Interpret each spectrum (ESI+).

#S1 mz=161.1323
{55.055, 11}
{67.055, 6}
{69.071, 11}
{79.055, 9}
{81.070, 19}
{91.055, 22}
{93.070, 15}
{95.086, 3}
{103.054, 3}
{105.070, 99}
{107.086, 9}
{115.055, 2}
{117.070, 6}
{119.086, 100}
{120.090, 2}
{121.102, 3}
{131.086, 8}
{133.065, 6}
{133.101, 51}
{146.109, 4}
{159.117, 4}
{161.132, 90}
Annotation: The ion is C12H17+. (p = 0.99). CE 27.5.
Peak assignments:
55.055: C4H7+ (loss of C8H10)
67.055: C5H7+ (loss of C7H10)
69.071: C5H9+ (loss of C7H8)
79.055: C6H7+ (loss of C6H10)
81.070: C6H9+ (loss of C6H8)
91.055: C7H7+ (loss of C5H10)
93.070: C7H9+ (loss of C5H8)
105.070: C8H9+ (loss of C4H8)
107.086: C8H11+ (loss of C4H6)
117.070: C9H9+ (loss of C3H8)
119.086: C9H11+ (loss of C3H6)
131.086: C10H11+ (loss of C2H6)
133.101: C10H13+ (loss of C2H4)
161.132: C12H17+ (precursor)

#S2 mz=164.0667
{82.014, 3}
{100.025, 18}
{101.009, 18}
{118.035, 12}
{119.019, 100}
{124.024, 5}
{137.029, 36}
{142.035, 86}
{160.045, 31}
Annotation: Not annotated. CE 27.5.

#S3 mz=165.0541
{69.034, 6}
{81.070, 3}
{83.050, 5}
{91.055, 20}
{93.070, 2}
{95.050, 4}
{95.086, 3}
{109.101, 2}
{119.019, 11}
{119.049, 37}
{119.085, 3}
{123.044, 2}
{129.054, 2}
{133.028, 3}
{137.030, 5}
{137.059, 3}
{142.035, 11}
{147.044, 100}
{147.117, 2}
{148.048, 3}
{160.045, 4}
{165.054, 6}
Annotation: Formula C9H8O3, ion [M+H]+. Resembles p-coumaric acid (C(=CC(=O)O)c1ccc(O)cc1) but not peak for peak; possibly an isomer. Could also be 3-hydroxycinnamic acid (O=C(O)C=Cc1cccc(O)c1). Class: Phenylpropanoids and polyketides > Cinnamic acids and derivatives. CE 27.5.
Peak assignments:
91.055: C7H7+ (loss of C2H2O3)
95.050: C6H7O+ (loss of C3H2O2)
119.049: C8H7O+ (loss of CH2O2)
123.044: C7H7O2+ (loss of C2H2O)
147.044: C9H7O2+ (loss of H2O)
165.054: C9H9O3+ (precursor)

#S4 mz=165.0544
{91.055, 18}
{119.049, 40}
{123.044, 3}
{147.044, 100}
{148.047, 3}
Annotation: Neutral formula C9H8O3 ([M+H]+); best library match p-coumaric acid, SMILES C(=CC(=O)O)c1ccc(O)cc1. Alternative with the same formula: 3-hydroxycinnamic acid (O=C(O)C=Cc1cccc(O)c1). CE 27.5.
Peak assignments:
91.055: C7H7+ (loss of C2H2O3)
119.049: C8H7O+ (loss of CH2O2)
123.044: C7H7O2+ (loss of C2H2O)
147.044: C9H7O2+ (loss of H2O)

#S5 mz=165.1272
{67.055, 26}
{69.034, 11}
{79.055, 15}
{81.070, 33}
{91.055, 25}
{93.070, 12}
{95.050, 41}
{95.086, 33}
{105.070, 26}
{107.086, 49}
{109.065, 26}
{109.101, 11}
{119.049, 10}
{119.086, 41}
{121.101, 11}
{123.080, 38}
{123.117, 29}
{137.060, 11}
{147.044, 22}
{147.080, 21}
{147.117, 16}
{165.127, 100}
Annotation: Precursor ion composition C11H17O+; no structure assigned. CE 27.5.
Peak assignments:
67.055: C5H7+ (loss of C6H10O)
69.034: C4H5O+ (loss of C7H12)
79.055: C6H7+ (loss of C5H10O)
81.070: C6H9+ (loss of C5H8O)
91.055: C7H7+ (loss of C4H10O)
93.070: C7H9+ (loss of C4H8O)
95.050: C6H7O+ (loss of C5H10)
95.086: C7H11+ (loss of C4H6O)
105.070: C8H9+ (loss of C3H8O)
107.086: C8H11+ (loss of C3H6O)
109.065: C7H9O+ (loss of C4H8)
109.101: C8H13+ (loss of C3H4O)
119.086: C9H11+ (loss of C2H6O)
121.101: C9H13+ (loss of C2H4O)
123.080: C8H11O+ (loss of C3H6)
123.117: C9H15+ (loss of C2H2O)
147.117: C11H15+ (loss of H2O)
165.127: C11H17O+ (precursor)

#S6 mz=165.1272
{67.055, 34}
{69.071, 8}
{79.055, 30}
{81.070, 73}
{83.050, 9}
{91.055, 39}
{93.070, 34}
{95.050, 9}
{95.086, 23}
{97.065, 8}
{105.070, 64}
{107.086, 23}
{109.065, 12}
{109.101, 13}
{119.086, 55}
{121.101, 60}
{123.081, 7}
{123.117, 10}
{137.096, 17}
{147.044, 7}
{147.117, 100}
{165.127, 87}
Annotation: C11H17O+; most likely C11H16O as [M+H]+. No structure assigned. Class: Organooxygen compounds. (p = 0.82). CE 27.5.
Possible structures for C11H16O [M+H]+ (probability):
bicyclo[5.3.1]undec-7-en-2-one, O=C1CCCCC2=CCCC1C2 (0.10)
not listed (0.90)
Peak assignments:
67.055: C5H7+ (loss of C6H10O)
69.071: C5H9+ (loss of C6H8O)
79.055: C6H7+ (loss of C5H10O)
81.070: C6H9+ (loss of C5H8O)
83.050: C5H7O+ (loss of C6H10)
91.055: C7H7+ (loss of C4H10O)
93.070: C7H9+ (loss of C4H8O)
95.050: C6H7O+ (loss of C5H10)
95.086: C7H11+ (loss of C4H6O)
97.065: C6H9O+ (loss of C5H8)
105.070: C8H9+ (loss of C3H8O)
107.086: C8H11+ (loss of C3H6O)
109.065: C7H9O+ (loss of C4H8)
109.101: C8H13+ (loss of C3H4O)
119.086: C9H11+ (loss of C2H6O)
121.101: C9H13+ (loss of C2H4O)
123.081: C8H11O+ (loss of C3H6)
123.117: C9H15+ (loss of C2H2O)
137.096: C9H13O+ (loss of C2H4)
147.117: C11H15+ (loss of H2O)
165.127: C11H17O+ (precursor)

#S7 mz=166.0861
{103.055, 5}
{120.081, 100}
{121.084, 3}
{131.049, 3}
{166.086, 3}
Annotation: The ion is C9H12NO2+. Class: Carboxylic acids and derivatives. (p = 1.00). CE 27.5.
Peak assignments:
103.055: C8H7+ (loss of CH5NO2)
120.081: C8H10N+ (loss of CH2O2)
166.086: C9H12NO2+ (precursor)

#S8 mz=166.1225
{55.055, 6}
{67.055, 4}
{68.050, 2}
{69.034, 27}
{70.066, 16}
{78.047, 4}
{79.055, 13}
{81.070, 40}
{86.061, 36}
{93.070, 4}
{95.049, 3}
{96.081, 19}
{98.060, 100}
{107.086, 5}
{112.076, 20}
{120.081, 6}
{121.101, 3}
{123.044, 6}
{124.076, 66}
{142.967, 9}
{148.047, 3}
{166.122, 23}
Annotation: The ion is C10H16NO+. (p = 1.00). CE 27.5.
Peak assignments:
55.055: C4H7+ (loss of C6H9NO)
67.055: C5H7+ (loss of C5H9NO)
69.034: C4H5O+ (loss of C6H11N)
70.066: C4H8N+ (loss of C6H8O)
79.055: C6H7+ (loss of C4H9NO)
81.070: C6H9+ (loss of C4H7NO)
86.061: C4H8NO+ (loss of C6H8)
96.081: C6H10N+ (loss of C4H6O)
98.060: C5H8NO+ (loss of C5H8)
107.086: C8H11+ (loss of C2H5NO)
112.076: C6H10NO+ (loss of C4H6)
120.081: C8H10N+ (loss of C2H6O)
124.076: C7H10NO+ (loss of C3H6)
166.122: C10H16NO+ (precursor)

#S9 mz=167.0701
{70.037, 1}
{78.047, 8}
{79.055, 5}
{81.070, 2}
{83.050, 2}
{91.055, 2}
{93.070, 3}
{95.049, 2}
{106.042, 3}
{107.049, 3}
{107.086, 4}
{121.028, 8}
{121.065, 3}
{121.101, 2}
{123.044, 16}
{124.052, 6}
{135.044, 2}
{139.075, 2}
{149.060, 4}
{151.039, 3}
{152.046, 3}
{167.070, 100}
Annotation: The ion is C9H11O3+. (p = 1.00). CE 27.5.
Peak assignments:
78.047: C6H6+•
79.055: C6H7+ (loss of C3H4O3)
81.070: C6H9+ (loss of C3H2O3)
83.050: C5H7O+ (loss of C4H4O2)
91.055: C7H7+ (loss of C2H4O3)
93.070: C7H9+ (loss of C2H2O3)
95.049: C6H7O+ (loss of C3H4O2)
106.042: C7H6O+•
107.049: C7H7O+ (loss of C2H4O2)
121.028: C7H5O2+ (loss of C2H6O)
121.065: C8H9O+ (loss of CH2O2)
123.044: C7H7O2+ (loss of C2H4O)
124.052: C7H8O2+•
135.044: C8H7O2+ (loss of CH4O)
139.075: C8H11O2+ (loss of CO)
149.060: C9H9O2+ (loss of H2O)
151.039: C8H7O3+ (loss of CH4)
152.046: C8H8O3+•
167.070: C9H11O3+ (precursor)

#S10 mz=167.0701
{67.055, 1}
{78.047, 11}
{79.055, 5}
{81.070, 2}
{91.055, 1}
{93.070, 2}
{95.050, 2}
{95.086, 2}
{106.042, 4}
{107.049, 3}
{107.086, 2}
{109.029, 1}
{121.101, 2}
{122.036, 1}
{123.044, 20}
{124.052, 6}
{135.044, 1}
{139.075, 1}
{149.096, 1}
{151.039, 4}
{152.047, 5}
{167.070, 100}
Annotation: The ion is C9H11O3+. (p = 1.00). CE 27.5.
Possible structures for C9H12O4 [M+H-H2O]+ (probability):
COc1cc(CO)cc(OC)c1O (0.29)
not listed (0.71)
Peak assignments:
67.055: C5H7+ (loss of C4H4O3)
78.047: C6H6+•
79.055: C6H7+ (loss of C3H4O3)
81.070: C6H9+ (loss of C3H2O3)
91.055: C7H7+ (loss of C2H4O3)
93.070: C7H9+ (loss of C2H2O3)
95.050: C6H7O+ (loss of C3H4O2)
95.086: C7H11+ (loss of C2O3)
106.042: C7H6O+•
107.049: C7H7O+ (loss of C2H4O2)
109.029: C6H5O2+ (loss of C3H6O)
123.044: C7H7O2+ (loss of C2H4O)
124.052: C7H8O2+•
135.044: C8H7O2+ (loss of CH4O)
139.075: C8H11O2+ (loss of CO)
151.039: C8H7O3+ (loss of CH4)
152.047: C8H8O3+•
167.070: C9H11O3+ (precursor)

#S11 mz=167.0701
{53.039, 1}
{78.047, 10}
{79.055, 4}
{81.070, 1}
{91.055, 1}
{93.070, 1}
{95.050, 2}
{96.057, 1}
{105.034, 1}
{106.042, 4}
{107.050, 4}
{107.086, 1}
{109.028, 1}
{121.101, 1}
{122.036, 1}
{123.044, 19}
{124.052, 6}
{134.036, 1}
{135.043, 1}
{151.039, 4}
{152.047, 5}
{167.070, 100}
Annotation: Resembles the [M+H]+ spectrum of 4-Allylpyrocatechol (C=CCc1ccc(O)c(O)c1, m/z 151.0754); the precursor differs by +O. Ion C9H11O3+, neutral C9H10O3. Treat the relationship as a lead only. CE 27.5.
Peak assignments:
79.055: C6H7+ (loss of C3H4O3)
91.055: C7H7+ (loss of C2H4O3)
95.050: C6H7O+ (loss of C3H4O2)
105.034: C7H5O+ (loss of C2H6O2)
106.042: C7H6O+•
107.050: C7H7O+ (loss of C2H4O2)
123.044: C7H7O2+ (loss of C2H4O)
124.052: C7H8O2+•
135.043: C8H7O2+ (loss of CH4O)
151.039: C8H7O3+ (loss of CH4)
152.047: C8H8O3+•
167.070: C9H11O3+ (precursor)

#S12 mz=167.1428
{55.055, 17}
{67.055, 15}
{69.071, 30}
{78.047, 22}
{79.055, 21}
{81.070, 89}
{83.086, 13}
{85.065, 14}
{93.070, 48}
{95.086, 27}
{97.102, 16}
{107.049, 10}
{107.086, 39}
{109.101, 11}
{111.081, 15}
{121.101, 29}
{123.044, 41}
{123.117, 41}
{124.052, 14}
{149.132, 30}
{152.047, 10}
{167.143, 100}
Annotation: The ion is C11H19O+. (p = 1.00). CE 27.5.
Peak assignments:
55.055: C4H7+ (loss of C7H12O)
67.055: C5H7+ (loss of C6H12O)
69.071: C5H9+ (loss of C6H10O)
78.047: C6H6+•
79.055: C6H7+ (loss of C5H12O)
81.070: C6H9+ (loss of C5H10O)
83.086: C6H11+ (loss of C5H8O)
85.065: C5H9O+ (loss of C6H10)
93.070: C7H9+ (loss of C4H10O)
95.086: C7H11+ (loss of C4H8O)
97.102: C7H13+ (loss of C4H6O)
107.086: C8H11+ (loss of C3H8O)
109.101: C8H13+ (loss of C3H6O)
111.081: C7H11O+ (loss of C4H8)
121.101: C9H13+ (loss of C2H6O)
123.117: C9H15+ (loss of C2H4O)
149.132: C11H17+ (loss of H2O)
167.143: C11H19O+ (precursor)

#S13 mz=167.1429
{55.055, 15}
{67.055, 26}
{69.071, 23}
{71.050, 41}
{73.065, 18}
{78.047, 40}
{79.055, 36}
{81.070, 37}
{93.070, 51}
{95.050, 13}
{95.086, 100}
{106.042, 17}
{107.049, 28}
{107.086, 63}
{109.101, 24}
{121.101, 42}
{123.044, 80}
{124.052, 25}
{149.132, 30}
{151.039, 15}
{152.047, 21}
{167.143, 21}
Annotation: C11H19O+; most likely C11H18O as [M+H]+. No structure assigned. (p = 0.97). CE 27.5.
Possible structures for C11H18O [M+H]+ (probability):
2-(4-methylcyclohex-3-en-1-yl)but-3-en-2-ol, C=CC(C)(O)C1CC=C(C)CC1 (0.25)
Nopol, CC1(C)C2CC=C(CCO)C1C2 (0.05)
not listed (0.70)
Peak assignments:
55.055: C4H7+ (loss of C7H12O)
67.055: C5H7+ (loss of C6H12O)
69.071: C5H9+ (loss of C6H10O)
71.050: C4H7O+ (loss of C7H12)
73.065: C4H9O+ (loss of C7H10)
78.047: C6H6+•
79.055: C6H7+ (loss of C5H12O)
81.070: C6H9+ (loss of C5H10O)
93.070: C7H9+ (loss of C4H10O)
95.050: C6H7O+ (loss of C5H12)
95.086: C7H11+ (loss of C4H8O)
107.086: C8H11+ (loss of C3H8O)
109.101: C8H13+ (loss of C3H6O)
121.101: C9H13+ (loss of C2H6O)
149.132: C11H17+ (loss of H2O)
167.143: C11H19O+ (precursor)

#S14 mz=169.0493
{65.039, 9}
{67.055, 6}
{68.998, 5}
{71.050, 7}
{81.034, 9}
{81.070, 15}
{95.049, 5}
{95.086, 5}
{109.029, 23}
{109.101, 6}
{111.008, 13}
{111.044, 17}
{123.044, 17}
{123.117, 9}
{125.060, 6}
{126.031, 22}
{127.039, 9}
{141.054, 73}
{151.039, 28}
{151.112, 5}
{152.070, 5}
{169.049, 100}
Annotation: The ion is C8H9O4+. (p = 1.00). CE 27.5.
Peak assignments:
65.039: C5H5+ (loss of C3H4O4)
67.055: C5H7+ (loss of C3H2O4)
68.998: C3HO2+ (loss of C5H8O2)
71.050: C4H7O+ (loss of C4H2O3)
81.034: C5H5O+ (loss of C3H4O3)
81.070: C6H9+ (loss of C2O4)
95.049: C6H7O+ (loss of C2H2O3)
109.029: C6H5O2+ (loss of C2H4O2)
111.008: C5H3O3+ (loss of C3H6O)
111.044: C6H7O2+ (loss of C2H2O2)
123.044: C7H7O2+ (loss of CH2O2)
125.060: C7H9O2+ (loss of CO2)
126.031: C6H6O3+•
127.039: C6H7O3+ (loss of C2H2O)
141.054: C7H9O3+ (loss of CO)
151.039: C8H7O3+ (loss of H2O)
169.049: C8H9O4+ (precursor)

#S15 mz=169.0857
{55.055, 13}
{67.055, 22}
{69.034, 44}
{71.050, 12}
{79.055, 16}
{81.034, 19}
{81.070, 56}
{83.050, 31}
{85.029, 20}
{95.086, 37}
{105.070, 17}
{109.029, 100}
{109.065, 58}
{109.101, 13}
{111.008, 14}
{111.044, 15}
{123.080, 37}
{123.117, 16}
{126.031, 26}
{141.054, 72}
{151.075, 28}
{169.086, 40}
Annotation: The ion is C9H13O3+. (p = 1.00). CE 27.5.
Peak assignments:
55.055: C4H7+ (loss of C5H6O3)
67.055: C5H7+ (loss of C4H6O3)
69.034: C4H5O+ (loss of C5H8O2)
71.050: C4H7O+ (loss of C5H6O2)
79.055: C6H7+ (loss of C3H6O3)
81.034: C5H5O+ (loss of C4H8O2)
81.070: C6H9+ (loss of C3H4O3)
83.050: C5H7O+ (loss of C4H6O2)
85.029: C4H5O2+ (loss of C5H8O)
95.086: C7H11+ (loss of C2H2O3)
105.070: C8H9+ (loss of CH2O2 + H2O)
109.029: C6H5O2+ (loss of C3H8O)
109.065: C7H9O+ (loss of C2H4O2)
111.008: C5H3O3+ (loss of C4H10)
111.044: C6H7O2+ (loss of C3H6O)
123.080: C8H11O+ (loss of CH2O2)
126.031: C6H6O3+•
141.054: C7H9O3+ (loss of C2H4)
151.075: C9H11O2+ (loss of H2O)
169.086: C9H13O3+ (precursor)

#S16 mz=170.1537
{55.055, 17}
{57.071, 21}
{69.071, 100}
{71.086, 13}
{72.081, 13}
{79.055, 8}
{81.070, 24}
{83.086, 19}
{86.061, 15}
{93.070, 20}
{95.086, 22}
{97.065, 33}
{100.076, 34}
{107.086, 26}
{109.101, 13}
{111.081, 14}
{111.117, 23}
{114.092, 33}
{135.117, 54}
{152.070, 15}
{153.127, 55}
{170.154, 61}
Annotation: The ion is C10H20NO+. (p = 1.00). CE 27.5.
Peak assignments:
55.055: C4H7+ (loss of C6H13NO)
57.071: C4H9+ (loss of C6H11NO)
69.071: C5H9+ (loss of C5H11NO)
71.086: C5H11+ (loss of C5H9NO)
72.081: C4H10N+ (loss of C6H10O)
79.055: C6H7+ (loss of C4H13NO)
81.070: C6H9+ (loss of C4H11NO)
83.086: C6H11+ (loss of C4H9NO)
86.061: C4H8NO+ (loss of C6H12)
93.070: C7H9+ (loss of C3H11NO)
95.086: C7H11+ (loss of C3H9NO)
97.065: C6H9O+ (loss of C4H11N)
100.076: C5H10NO+ (loss of C5H10)
107.086: C8H11+ (loss of C2H9NO)
109.101: C8H13+ (loss of C2H7NO)
111.081: C7H11O+ (loss of C3H9N)
111.117: C8H15+ (loss of C2H5NO)
114.092: C6H12NO+ (loss of C4H8)
135.117: C10H15+ (loss of H2O + NH3)
153.127: C10H17O+ (loss of NH3)
170.154: C10H20NO+ (precursor)

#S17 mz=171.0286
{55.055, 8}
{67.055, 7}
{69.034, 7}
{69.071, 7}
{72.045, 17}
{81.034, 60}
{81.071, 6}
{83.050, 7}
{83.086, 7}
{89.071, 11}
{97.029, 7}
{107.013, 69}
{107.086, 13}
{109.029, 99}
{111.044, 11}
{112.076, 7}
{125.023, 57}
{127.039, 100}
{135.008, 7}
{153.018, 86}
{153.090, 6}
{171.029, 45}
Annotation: [M+H]+ of C7H6O5: Gallic acid, O=C(O)c1cc(O)c(O)c(O)c1. Class: Benzene and substituted derivatives. (p = 0.98). CE 27.5.
Possible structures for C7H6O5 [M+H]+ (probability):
Gallic acid, O=C(O)c1cc(O)c(O)c(O)c1 (0.98)
not listed (0.02)
Peak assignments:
55.055: C4H7+ (loss of C3O5)
69.034: C4H5O+ (loss of C3H2O4)
81.034: C5H5O+ (loss of C2H2O4)
83.050: C5H7O+ (loss of C2O4)
97.029: C5H5O2+ (loss of C2H2O3)
109.029: C6H5O2+ (loss of CH2O3)
125.023: C6H5O3+ (loss of CH2O2)
127.039: C6H7O3+ (loss of CO2)
153.018: C7H5O4+ (loss of H2O)
171.029: C7H7O5+ (precursor)

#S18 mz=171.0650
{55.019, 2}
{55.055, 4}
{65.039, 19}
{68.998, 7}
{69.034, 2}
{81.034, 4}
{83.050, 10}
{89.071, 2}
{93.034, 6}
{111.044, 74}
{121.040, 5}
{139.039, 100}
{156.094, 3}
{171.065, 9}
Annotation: C8H11O4+; most likely C8H10O4 as [M+H]+. No structure assigned. (p = 0.92). CE 27.5.
Peak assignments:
65.039: C5H5+ (loss of C3H6O4)
68.998: C3HO2+ (loss of C5H10O2)
81.034: C5H5O+ (loss of C3H6O3)
83.050: C5H7O+ (loss of C3H4O3)
93.034: C6H5O+ (loss of C2H6O3)
111.044: C6H7O2+ (loss of C2H4O2)
139.039: C7H7O3+ (loss of CH4O)
171.065: C8H11O4+ (precursor)

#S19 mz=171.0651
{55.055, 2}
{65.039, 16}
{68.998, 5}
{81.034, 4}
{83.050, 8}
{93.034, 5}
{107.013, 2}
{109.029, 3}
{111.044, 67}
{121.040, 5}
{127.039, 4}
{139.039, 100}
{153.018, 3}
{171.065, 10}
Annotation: C8H11O4+; most likely C8H10O4 as [M+H]+. No structure assigned. (p = 0.92). CE 27.5.
Peak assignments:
65.039: C5H5+ (loss of C3H6O4)
68.998: C3HO2+ (loss of C5H10O2)
83.050: C5H7O+ (loss of C3H4O3)
93.034: C6H5O+ (loss of C2H6O3)
111.044: C6H7O2+ (loss of C2H4O2)
139.039: C7H7O3+ (loss of CH4O)
171.065: C8H11O4+ (precursor)

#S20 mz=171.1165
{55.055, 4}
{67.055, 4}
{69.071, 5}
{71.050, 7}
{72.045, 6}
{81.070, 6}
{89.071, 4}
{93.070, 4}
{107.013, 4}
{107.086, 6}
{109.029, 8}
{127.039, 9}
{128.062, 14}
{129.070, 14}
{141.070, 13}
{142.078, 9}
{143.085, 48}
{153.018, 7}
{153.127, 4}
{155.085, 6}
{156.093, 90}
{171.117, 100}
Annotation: The ion is C13H15+. (p = 0.99). CE 27.5.
Peak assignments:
55.055: C4H7+ (loss of C9H8)
67.055: C5H7+ (loss of C8H8)
69.071: C5H9+ (loss of C8H6)
81.070: C6H9+ (loss of C7H6)
93.070: C7H9+ (loss of C6H6)
107.086: C8H11+ (loss of C5H4)
128.062: C10H8+•
129.070: C10H9+ (loss of C3H6)
141.070: C11H9+ (loss of C2H6)
142.078: C11H10+•
143.085: C11H11+ (loss of C2H4)
155.085: C12H11+ (loss of CH4)
156.093: C12H12+•
171.117: C13H15+ (precursor)

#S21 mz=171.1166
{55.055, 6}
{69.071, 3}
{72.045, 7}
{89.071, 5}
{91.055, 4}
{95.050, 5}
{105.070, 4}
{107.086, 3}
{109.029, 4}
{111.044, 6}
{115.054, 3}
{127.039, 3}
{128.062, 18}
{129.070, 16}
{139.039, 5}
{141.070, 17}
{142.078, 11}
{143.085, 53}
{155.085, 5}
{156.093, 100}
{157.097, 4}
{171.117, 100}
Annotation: The ion is C13H15+. (p = 0.98). CE 27.5.
Peak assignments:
55.055: C4H7+ (loss of C9H8)
128.062: C10H8+•
129.070: C10H9+ (loss of C3H6)
141.070: C11H9+ (loss of C2H6)
142.078: C11H10+•
143.085: C11H11+ (loss of C2H4)
155.085: C12H11+ (loss of CH4)
156.093: C12H12+•
171.117: C13H15+ (precursor)

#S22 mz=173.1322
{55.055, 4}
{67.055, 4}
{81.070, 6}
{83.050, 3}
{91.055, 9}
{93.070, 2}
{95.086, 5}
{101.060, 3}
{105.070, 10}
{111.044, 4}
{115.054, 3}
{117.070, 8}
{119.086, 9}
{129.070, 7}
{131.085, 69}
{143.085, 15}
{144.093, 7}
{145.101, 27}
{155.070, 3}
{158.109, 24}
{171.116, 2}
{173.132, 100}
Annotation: The ion is C13H17+. (p = 1.00). CE 27.5.
Peak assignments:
55.055: C4H7+ (loss of C9H10)
67.055: C5H7+ (loss of C8H10)
81.070: C6H9+ (loss of C7H8)
91.055: C7H7+ (loss of C6H10)
95.086: C7H11+ (loss of C6H6)
105.070: C8H9+ (loss of C5H8)
115.054: C9H7+ (loss of C4H10)
117.070: C9H9+ (loss of C4H8)
119.086: C9H11+ (loss of C4H6)
129.070: C10H9+ (loss of C3H8)
131.085: C10H11+ (loss of C3H6)
143.085: C11H11+ (loss of C2H6)
144.093: C11H12+•
145.101: C11H13+ (loss of C2H4)
158.109: C12H14+•
173.132: C13H17+ (precursor)

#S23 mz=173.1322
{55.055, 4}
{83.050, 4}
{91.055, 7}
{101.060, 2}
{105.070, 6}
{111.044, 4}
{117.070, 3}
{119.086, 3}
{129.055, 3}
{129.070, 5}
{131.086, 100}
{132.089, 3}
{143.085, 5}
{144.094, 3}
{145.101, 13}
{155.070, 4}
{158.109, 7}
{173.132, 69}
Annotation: The ion is C13H17+. (p = 1.00). CE 27.5.
Peak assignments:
55.055: C4H7+ (loss of C9H10)
91.055: C7H7+ (loss of C6H10)
105.070: C8H9+ (loss of C5H8)
129.070: C10H9+ (loss of C3H8)
131.086: C10H11+ (loss of C3H6)
143.085: C11H11+ (loss of C2H6)
145.101: C11H13+ (loss of C2H4)
173.132: C13H17+ (precursor)

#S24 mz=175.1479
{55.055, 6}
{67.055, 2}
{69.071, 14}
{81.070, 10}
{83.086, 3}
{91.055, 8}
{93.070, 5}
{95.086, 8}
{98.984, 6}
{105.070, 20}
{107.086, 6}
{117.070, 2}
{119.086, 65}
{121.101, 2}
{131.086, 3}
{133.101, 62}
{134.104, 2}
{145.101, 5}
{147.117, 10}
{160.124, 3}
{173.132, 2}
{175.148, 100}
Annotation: The ion is C13H19+. (p = 1.00). CE 27.5.
Possible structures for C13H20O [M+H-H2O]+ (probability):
2,5,5-trimethyl-1,3,6,7-tetrahydronaphthalen-2-ol, CC1(O)CC=C2C(=CCCC2(C)C)C1 (0.12)
CC1=CC2=CC(O)CC(C)(C)C2CC1 (in silico) (0.03)
not listed (0.85)
Peak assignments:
55.055: C4H7+ (loss of C9H12)
69.071: C5H9+ (loss of C8H10)
81.070: C6H9+ (loss of C7H10)
83.086: C6H11+ (loss of C7H8)
91.055: C7H7+ (loss of C6H12)
93.070: C7H9+ (loss of C6H10)
95.086: C7H11+ (loss of C6H8)
105.070: C8H9+ (loss of C5H10)
107.086: C8H11+ (loss of C5H8)
119.086: C9H11+ (loss of C4H8)
131.086: C10H11+ (loss of C3H8)
133.101: C10H13+ (loss of C3H6)
145.101: C11H13+ (loss of C2H6)
147.117: C11H15+ (loss of C2H4)
175.148: C13H19+ (precursor)

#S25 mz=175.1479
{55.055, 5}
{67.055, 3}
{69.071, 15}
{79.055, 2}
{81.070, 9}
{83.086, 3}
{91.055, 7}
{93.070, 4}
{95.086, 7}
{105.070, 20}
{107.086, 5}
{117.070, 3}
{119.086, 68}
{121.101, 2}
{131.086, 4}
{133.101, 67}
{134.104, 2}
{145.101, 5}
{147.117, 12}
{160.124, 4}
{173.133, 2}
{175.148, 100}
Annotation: The ion is C13H19+. (p = 1.00). CE 27.5.
Possible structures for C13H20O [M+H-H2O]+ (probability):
2,5,5-trimethyl-1,3,6,7-tetrahydronaphthalen-2-ol, CC1(O)CC=C2C(=CCCC2(C)C)C1 (0.12)
CC1=CC2=CC(O)CC(C)(C)C2CC1 (in silico) (0.03)
not listed (0.85)
Peak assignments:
55.055: C4H7+ (loss of C9H12)
69.071: C5H9+ (loss of C8H10)
81.070: C6H9+ (loss of C7H10)
83.086: C6H11+ (loss of C7H8)
91.055: C7H7+ (loss of C6H12)
93.070: C7H9+ (loss of C6H10)
95.086: C7H11+ (loss of C6H8)
105.070: C8H9+ (loss of C5H10)
107.086: C8H11+ (loss of C5H8)
117.070: C9H9+ (loss of C4H10)
119.086: C9H11+ (loss of C4H8)
131.086: C10H11+ (loss of C3H8)
133.101: C10H13+ (loss of C3H6)
145.101: C11H13+ (loss of C2H6)
147.117: C11H15+ (loss of C2H4)
175.148: C13H19+ (precursor)

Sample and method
Species named by the depositors: Quercus aliena var. acutiserrata
Instrument: Q Exactive
Data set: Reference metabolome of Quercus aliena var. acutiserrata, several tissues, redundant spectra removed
